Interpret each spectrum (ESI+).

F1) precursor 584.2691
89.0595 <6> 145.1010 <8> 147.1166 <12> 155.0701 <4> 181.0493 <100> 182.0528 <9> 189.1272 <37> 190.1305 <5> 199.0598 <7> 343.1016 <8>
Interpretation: Ion C28H42NO12+, likely [M+NH4]+ of C28H38O12; structure open. Estimated probability 0.98. Observed at 173 s.
Annotated peaks: 89.0595 C4H9O2+; 145.1010 C11H13+; 147.1166 C11H15+; 155.0701 C8H11O3+; 181.0493 C9H9O4+; 189.1272 C13H17O+; 199.0598 C9H11O5+; 343.1016 C15H19O9+

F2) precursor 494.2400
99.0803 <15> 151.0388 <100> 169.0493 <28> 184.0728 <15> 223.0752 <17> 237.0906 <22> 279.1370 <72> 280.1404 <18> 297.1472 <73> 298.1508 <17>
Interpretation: Ion C25H36NO9+, likely [M+NH4]+ of C25H32O9; structure open. Estimated probability 0.96. Observed at 172 s.
Annotated peaks: 99.0803 C6H11O+; 151.0388 C8H7O3+; 169.0493 C8H9O4+; 223.0752 C15H11O2+; 237.0906 C16H13O2+; 297.1472 C19H21O3+

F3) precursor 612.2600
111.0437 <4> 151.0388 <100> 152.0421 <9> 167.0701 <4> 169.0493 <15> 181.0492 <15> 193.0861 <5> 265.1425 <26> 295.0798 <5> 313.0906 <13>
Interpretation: Ion C29H42NO13+, likely [M+NH4]+ of C29H38O13; structure open. Estimated probability 0.97. Observed at 177 s.
Ranked candidates for C29H38O13 [M+NH4]+: COc1cc(C(=O)OCC2OC(OC3CC4(C)COC(C)(C3)C4(O)C=CC(C)=CC(=O)O)C(O)C(O)C2O)ccc1O 0.44; none of these 0.56
Annotated peaks: 111.0437 C6H7O2+; 151.0388 C8H7O3+; 167.0701 C9H11O3+; 169.0493 C8H9O4+; 181.0492 C9H9O4+; 193.0861 C11H13O3+; 265.1425 C15H21O4+; 295.0798 C14H15O7+; 313.0906 C14H17O8+

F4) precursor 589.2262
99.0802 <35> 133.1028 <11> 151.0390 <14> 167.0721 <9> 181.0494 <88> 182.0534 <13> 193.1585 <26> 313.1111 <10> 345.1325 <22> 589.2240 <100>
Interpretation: Ion formula C30H37O12+; adduct and structure open. Another ion of the same compound would help confirm this. Estimated probability 0.92. Observed at 172 s.
Annotated peaks: 99.0802 C6H11O+; 151.0390 C8H7O3+; 181.0494 C9H9O4+; 193.1585 C13H21O+; 313.1111 C11H21O10+; 345.1325 C19H21O6+; 589.2240 precursor

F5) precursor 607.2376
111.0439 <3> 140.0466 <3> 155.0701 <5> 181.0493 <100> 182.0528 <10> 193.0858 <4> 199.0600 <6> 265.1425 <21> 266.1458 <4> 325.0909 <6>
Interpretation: Ion formula C30H39O13+; adduct and structure open. Estimated probability 0.98. Observed at 174 s.
Annotated peaks: 155.0701 C8H11O3+; 181.0493 C9H9O4+; 193.0858 C11H13O3+; 199.0600 C9H11O5+; 265.1425 C15H21O4+; 325.0909 C15H17O8+

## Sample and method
Sample origin: Homo sapiens
Mass spectrometer: Q Exactive
Study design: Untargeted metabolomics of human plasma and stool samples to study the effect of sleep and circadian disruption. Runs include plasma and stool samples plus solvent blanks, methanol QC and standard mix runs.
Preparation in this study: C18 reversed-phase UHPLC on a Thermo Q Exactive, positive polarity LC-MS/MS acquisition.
Method: C18 RP-UHPLC, positive mode, Q Exactive
Material: feces
Project: ONR HumanStudy
MassIVE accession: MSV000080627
